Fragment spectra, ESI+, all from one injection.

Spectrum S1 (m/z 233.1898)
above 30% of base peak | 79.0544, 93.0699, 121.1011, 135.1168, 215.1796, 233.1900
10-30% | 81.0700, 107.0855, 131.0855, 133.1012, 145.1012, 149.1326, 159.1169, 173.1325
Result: The ion is C16H25O+. (p = 1.00). Observed at 11.0 min.
Peak assignments: m/z 233.1900 C16H25O+ precursor; m/z 215.1796 C16H23+; m/z 173.1325 C13H17+; m/z 159.1169 C12H15+; m/z 149.1326 C11H17+; m/z 145.1012 C11H13+; m/z 135.1168 C10H15+; m/z 133.1012 C10H13+; m/z 131.0855 C10H11+; m/z 121.1011 C9H13+; m/z 107.0855 C8H11+; m/z 93.0699 C7H9+; m/z 81.0700 C6H9+; m/z 79.0544 C6H7+

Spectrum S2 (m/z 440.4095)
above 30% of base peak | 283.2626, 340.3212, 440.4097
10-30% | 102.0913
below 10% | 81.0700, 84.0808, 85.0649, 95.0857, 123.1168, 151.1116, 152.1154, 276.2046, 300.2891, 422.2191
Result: Ion C27H54NO3+, likely [M+H]+ of C27H53NO3; structure open. (p = 0.94). Observed at 11.1 min.
Peak assignments: m/z 440.4097 C27H54NO3+ precursor; m/z 340.3212 C21H42NO2+; m/z 300.2891 C18H38NO2+; m/z 283.2626 C18H35O2+; m/z 151.1116 C10H15O+; m/z 123.1168 C9H15+; m/z 102.0913 C5H12NO+; m/z 95.0857 C7H11+; m/z 85.0649 C5H9O+; m/z 84.0808 C5H10N+; m/z 81.0700 C6H9+
Ranked candidates for C27H53NO3 [M+H]+: CCCCCCCCCCCCCCCC(=O)OCCN1C(C)(C)CC(O)CC1(C)C (in silico) 0.20; other 0.80

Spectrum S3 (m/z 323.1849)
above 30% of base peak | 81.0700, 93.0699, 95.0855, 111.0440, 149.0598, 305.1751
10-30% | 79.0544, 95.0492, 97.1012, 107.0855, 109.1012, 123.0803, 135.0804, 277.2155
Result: The ion is C18H27O5+. (p = 1.00). Observed at 11.1 min.
Peak assignments: m/z 305.1751 C18H25O4+; m/z 149.0598 C9H9O2+; m/z 135.0804 C9H11O+; m/z 123.0803 C8H11O+; m/z 111.0440 C6H7O2+; m/z 109.1012 C8H13+; m/z 107.0855 C8H11+; m/z 97.1012 C7H13+; m/z 95.0855 C7H11+; m/z 95.0492 C6H7O+; m/z 93.0699 C7H9+; m/z 81.0700 C6H9+; m/z 79.0544 C6H7+

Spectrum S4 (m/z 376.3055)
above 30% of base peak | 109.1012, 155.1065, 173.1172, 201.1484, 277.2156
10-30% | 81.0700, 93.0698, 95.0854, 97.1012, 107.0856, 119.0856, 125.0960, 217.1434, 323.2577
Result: Ion C20H42NO5+, likely [M+NH4]+ of C20H38O5; structure open. (p = 0.91). Observed at 11.1 min.
Peak assignments: m/z 323.2577 C20H35O3+; m/z 277.2156 C18H29O2+; m/z 217.1434 C11H21O4+; m/z 201.1484 C11H21O3+; m/z 173.1172 C9H17O3+; m/z 155.1065 C9H15O2+; m/z 125.0960 C8H13O+; m/z 119.0856 C9H11+; m/z 109.1012 C8H13+; m/z 107.0856 C8H11+; m/z 97.1012 C7H13+; m/z 95.0854 C7H11+; m/z 93.0698 C7H9+; m/z 81.0700 C6H9+

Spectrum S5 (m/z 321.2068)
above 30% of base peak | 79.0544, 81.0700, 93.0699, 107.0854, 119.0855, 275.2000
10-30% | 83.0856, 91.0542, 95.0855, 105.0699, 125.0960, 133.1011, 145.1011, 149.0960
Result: The ion is C19H29O4+. (p = 0.99). Observed at 11.0 min.
Peak assignments: m/z 275.2000 C18H27O2+; m/z 149.0960 C10H13O+; m/z 145.1011 C11H13+; m/z 133.1011 C10H13+; m/z 125.0960 C8H13O+; m/z 119.0855 C9H11+; m/z 107.0854 C8H11+; m/z 105.0699 C8H9+; m/z 95.0855 C7H11+; m/z 93.0699 C7H9+; m/z 91.0542 C7H7+; m/z 83.0856 C6H11+; m/z 81.0700 C6H9+; m/z 79.0544 C6H7+

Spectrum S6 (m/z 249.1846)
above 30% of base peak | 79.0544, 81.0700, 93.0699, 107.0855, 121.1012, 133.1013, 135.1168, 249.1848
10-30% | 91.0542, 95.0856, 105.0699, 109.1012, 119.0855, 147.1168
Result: The ion is C16H25O2+. (p = 1.00). Observed at 11.2 min.
Peak assignments: m/z 249.1848 C16H25O2+ precursor; m/z 147.1168 C11H15+; m/z 135.1168 C10H15+; m/z 133.1013 C10H13+; m/z 121.1012 C9H13+; m/z 119.0855 C9H11+; m/z 109.1012 C8H13+; m/z 107.0855 C8H11+; m/z 105.0699 C8H9+; m/z 95.0856 C7H11+; m/z 93.0699 C7H9+; m/z 91.0542 C7H7+; m/z 81.0700 C6H9+; m/z 79.0544 C6H7+

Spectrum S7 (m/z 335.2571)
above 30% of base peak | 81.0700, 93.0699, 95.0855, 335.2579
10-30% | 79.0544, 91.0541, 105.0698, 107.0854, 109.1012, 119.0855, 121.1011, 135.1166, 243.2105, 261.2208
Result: The ion is C21H35O3+. (p = 1.00). Observed at 11.1 min.
Peak assignments: m/z 335.2579 C21H35O3+ precursor; m/z 261.2208 C18H29O+; m/z 243.2105 C18H27+; m/z 135.1166 C10H15+; m/z 121.1011 C9H13+; m/z 119.0855 C9H11+; m/z 109.1012 C8H13+; m/z 107.0854 C8H11+; m/z 105.0698 C8H9+; m/z 95.0855 C7H11+; m/z 93.0699 C7H9+; m/z 91.0541 C7H7+; m/z 81.0700 C6H9+; m/z 79.0544 C6H7+

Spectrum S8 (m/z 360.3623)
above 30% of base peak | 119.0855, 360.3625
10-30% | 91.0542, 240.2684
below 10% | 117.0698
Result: The ion is C25H46N+. Class: Benzene and substituted derivatives. (p = 1.00). Observed at 11.2 min.
Peak assignments: m/z 360.3625 C25H46N+ precursor; m/z 240.2684 C16H34N+; m/z 119.0855 C9H11+; m/z 117.0698 C9H9+; m/z 91.0542 C7H7+

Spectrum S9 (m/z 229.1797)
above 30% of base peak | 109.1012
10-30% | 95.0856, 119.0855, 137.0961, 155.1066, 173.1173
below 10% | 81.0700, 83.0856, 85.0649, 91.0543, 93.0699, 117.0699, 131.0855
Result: Ion C13H25O3+, likely [M+H]+ of C13H24O3; structure open. (p = 0.93). Observed at 11.2 min.
Peak assignments: m/z 173.1173 C9H17O3+; m/z 155.1066 C9H15O2+; m/z 131.0855 C10H11+; m/z 119.0855 C9H11+; m/z 117.0699 C9H9+; m/z 109.1012 C8H13+; m/z 95.0856 C7H11+; m/z 93.0699 C7H9+; m/z 91.0543 C7H7+; m/z 85.0649 C5H9O+; m/z 83.0856 C6H11+; m/z 81.0700 C6H9+
Ranked candidates for C13H24O3 [M+H]+: butyl 9-oxononanoate, CCCCOC(=O)CCCCCCCC=O 0.15; butyl 8-oxononanoate, CCCCOC(=O)CCCCCCC(C)=O 0.05; other 0.80

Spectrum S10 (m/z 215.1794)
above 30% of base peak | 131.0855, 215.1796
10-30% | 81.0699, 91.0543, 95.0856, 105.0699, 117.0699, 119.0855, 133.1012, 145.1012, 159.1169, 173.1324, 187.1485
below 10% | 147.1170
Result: The ion is C16H23+. (p = 1.00). Observed at 11.0 min.
Peak assignments: m/z 215.1796 C16H23+ precursor; m/z 187.1485 C14H19+; m/z 173.1324 C13H17+; m/z 159.1169 C12H15+; m/z 147.1170 C11H15+; m/z 145.1012 C11H13+; m/z 133.1012 C10H13+; m/z 131.0855 C10H11+; m/z 119.0855 C9H11+; m/z 117.0699 C9H9+; m/z 105.0699 C8H9+; m/z 95.0856 C7H11+; m/z 91.0543 C7H7+; m/z 81.0699 C6H9+

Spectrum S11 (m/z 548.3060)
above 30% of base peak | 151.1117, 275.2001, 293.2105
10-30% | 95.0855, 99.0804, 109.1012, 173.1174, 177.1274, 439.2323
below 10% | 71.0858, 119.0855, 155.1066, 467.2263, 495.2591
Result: Ion C26H46NO11+, likely [M+NH4]+ of C26H42O11; structure open. (p = 0.96). Observed at 11.1 min.
Peak assignments: m/z 495.2591 C26H39O9+; m/z 467.2263 C24H35O9+; m/z 439.2323 C23H35O8+; m/z 293.2105 C18H29O3+; m/z 275.2001 C18H27O2+; m/z 177.1274 C12H17O+; m/z 173.1174 C9H17O3+; m/z 155.1066 C9H15O2+; m/z 151.1117 C10H15O+; m/z 119.0855 C9H11+; m/z 109.1012 C8H13+; m/z 99.0804 C6H11O+; m/z 95.0855 C7H11+; m/z 71.0858 C5H11+

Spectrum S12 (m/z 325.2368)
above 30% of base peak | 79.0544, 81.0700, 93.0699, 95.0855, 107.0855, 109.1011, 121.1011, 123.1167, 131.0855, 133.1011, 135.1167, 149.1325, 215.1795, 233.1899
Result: The ion is C19H33O4+. (p = 1.00). Observed at 11.0 min.
Peak assignments: m/z 233.1899 C16H25O+; m/z 215.1795 C16H23+; m/z 149.1325 C11H17+; m/z 135.1167 C10H15+; m/z 133.1011 C10H13+; m/z 131.0855 C10H11+; m/z 123.1167 C9H15+; m/z 121.1011 C9H13+; m/z 109.1011 C8H13+; m/z 107.0855 C8H11+; m/z 95.0855 C7H11+; m/z 93.0699 C7H9+; m/z 81.0700 C6H9+; m/z 79.0544 C6H7+

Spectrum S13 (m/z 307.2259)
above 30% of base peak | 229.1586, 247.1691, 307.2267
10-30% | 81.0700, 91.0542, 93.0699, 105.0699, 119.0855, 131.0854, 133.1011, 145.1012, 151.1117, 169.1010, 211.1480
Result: Tentative composition C19H31O3+. (p = 0.74). Observed at 10.9 min.
Peak assignments: m/z 307.2267 C19H31O3+ precursor; m/z 247.1691 C16H23O2+; m/z 229.1586 C16H21O+; m/z 211.1480 C16H19+; m/z 151.1117 C10H15O+; m/z 145.1012 C11H13+; m/z 133.1011 C10H13+; m/z 131.0854 C10H11+; m/z 119.0855 C9H11+; m/z 105.0699 C8H9+; m/z 93.0699 C7H9+; m/z 91.0542 C7H7+; m/z 81.0700 C6H9+

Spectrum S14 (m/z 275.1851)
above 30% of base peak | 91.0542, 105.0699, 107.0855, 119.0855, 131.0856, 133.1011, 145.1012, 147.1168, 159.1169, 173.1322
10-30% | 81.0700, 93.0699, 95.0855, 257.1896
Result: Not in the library, but it fragments like a known compound (CC1C2=CC(=O)OC2(O)CC2C1C(O)CC1C(C)(CO)CCCC21C) offset by -76.0313 = -C6H4. (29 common, 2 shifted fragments) Formula C14H26O5, [M+H]+. The scaffold is a hypothesis. Observed at 11.2 min.
Peak assignments: m/z 173.1322 C13H17+; m/z 159.1169 C12H15+; m/z 147.1168 C11H15+; m/z 145.1012 C11H13+; m/z 133.1011 C10H13+; m/z 131.0856 C10H11+; m/z 119.0855 C9H11+; m/z 107.0855 C8H11+; m/z 105.0699 C8H9+; m/z 95.0855 C7H11+; m/z 93.0699 C7H9+; m/z 91.0542 C7H7+; m/z 81.0700 C6H9+

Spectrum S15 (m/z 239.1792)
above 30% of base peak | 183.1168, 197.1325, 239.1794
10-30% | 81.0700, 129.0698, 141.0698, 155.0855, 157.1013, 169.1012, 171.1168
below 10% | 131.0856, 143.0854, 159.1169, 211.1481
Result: The ion is C18H23+. (p = 0.96). Observed at 11.0 min.
Peak assignments: m/z 239.1794 C18H23+ precursor; m/z 211.1481 C16H19+; m/z 197.1325 C15H17+; m/z 183.1168 C14H15+; m/z 171.1168 C13H15+; m/z 169.1012 C13H13+; m/z 159.1169 C12H15+; m/z 157.1013 C12H13+; m/z 155.0855 C12H11+; m/z 143.0854 C11H11+; m/z 141.0698 C11H9+; m/z 131.0856 C10H11+; m/z 129.0698 C10H9+; m/z 81.0700 C6H9+

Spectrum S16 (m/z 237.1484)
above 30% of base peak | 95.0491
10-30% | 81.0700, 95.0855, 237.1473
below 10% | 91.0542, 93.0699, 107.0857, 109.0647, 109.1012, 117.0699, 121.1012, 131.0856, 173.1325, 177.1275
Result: The ion is C14H21O3+. (p = 1.00). Observed at 10.9 min.
Peak assignments: m/z 237.1473 C14H21O3+ precursor; m/z 177.1275 C12H17O+; m/z 173.1325 C13H17+; m/z 131.0856 C10H11+; m/z 121.1012 C9H13+; m/z 117.0699 C9H9+; m/z 109.1012 C8H13+; m/z 109.0647 C7H9O+; m/z 107.0857 C8H11+; m/z 95.0855 C7H11+; m/z 95.0491 C6H7O+; m/z 93.0699 C7H9+; m/z 91.0542 C7H7+; m/z 81.0700 C6H9+

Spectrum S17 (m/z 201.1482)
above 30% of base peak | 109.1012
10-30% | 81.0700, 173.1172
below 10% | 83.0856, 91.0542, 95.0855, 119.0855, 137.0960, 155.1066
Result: Ion C11H21O3+, likely [M+H]+ of C11H20O3; structure open. Class: Fatty Acyls. (p = 0.99). Observed at 11.1 min.
Peak assignments: m/z 173.1172 C9H17O3+; m/z 155.1066 C9H15O2+; m/z 137.0960 C9H13O+; m/z 119.0855 C9H11+; m/z 109.1012 C8H13+; m/z 95.0855 C7H11+; m/z 91.0542 C7H7+; m/z 83.0856 C6H11+; m/z 81.0700 C6H9+
Ranked candidates for C11H20O3 [M+H]+: Ethyl 9-oxononanoate, CCOC(=O)CCCCCCCC=O 0.25; other 0.75

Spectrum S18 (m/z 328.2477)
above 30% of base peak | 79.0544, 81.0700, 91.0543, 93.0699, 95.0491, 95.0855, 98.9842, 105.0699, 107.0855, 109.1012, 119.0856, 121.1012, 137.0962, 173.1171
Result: The ion is C18H34NO4+. (p = 1.00). Observed at 11.0 min.
Peak assignments: m/z 173.1171 C9H17O3+; m/z 137.0962 C9H13O+; m/z 121.1012 C9H13+; m/z 119.0856 C9H11+; m/z 109.1012 C8H13+; m/z 107.0855 C8H11+; m/z 105.0699 C8H9+; m/z 95.0855 C7H11+; m/z 95.0491 C6H7O+; m/z 93.0699 C7H9+; m/z 91.0543 C7H7+; m/z 81.0700 C6H9+; m/z 79.0544 C6H7+

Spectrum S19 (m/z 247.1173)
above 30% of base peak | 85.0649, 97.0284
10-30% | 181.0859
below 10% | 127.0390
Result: The ion is C11H19O6+. (p = 0.99). Observed at 11.0 min.
Peak assignments: m/z 181.0859 C10H13O3+; m/z 127.0390 C6H7O3+; m/z 97.0284 C5H5O2+; m/z 85.0649 C5H9O+

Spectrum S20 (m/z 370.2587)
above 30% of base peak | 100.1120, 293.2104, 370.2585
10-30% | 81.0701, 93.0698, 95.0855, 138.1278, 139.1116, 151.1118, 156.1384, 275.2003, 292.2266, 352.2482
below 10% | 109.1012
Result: The ion is C20H36NO5+. (p = 0.94). Observed at 11.0 min.
Peak assignments: m/z 370.2585 C20H36NO5+ precursor; m/z 352.2482 C20H34NO4+; m/z 293.2104 C18H29O3+; m/z 292.2266 C18H30NO2+; m/z 275.2003 C18H27O2+; m/z 156.1384 C9H18NO+; m/z 151.1118 C10H15O+; m/z 139.1116 C9H15O+; m/z 138.1278 C9H16N+; m/z 109.1012 C8H13+; m/z 100.1120 C6H14N+; m/z 95.0855 C7H11+; m/z 93.0698 C7H9+; m/z 81.0701 C6H9+

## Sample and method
Sample origin: Solanum lycopersicum
MS platform: Q Exactive
Time: 1 days post planting
Extract: methanol-water (1:1)
Material: Seedling
Method: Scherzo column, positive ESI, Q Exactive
Data set: Tomato Endophyte Positive Mode
Tags: Tomato, Endophyte
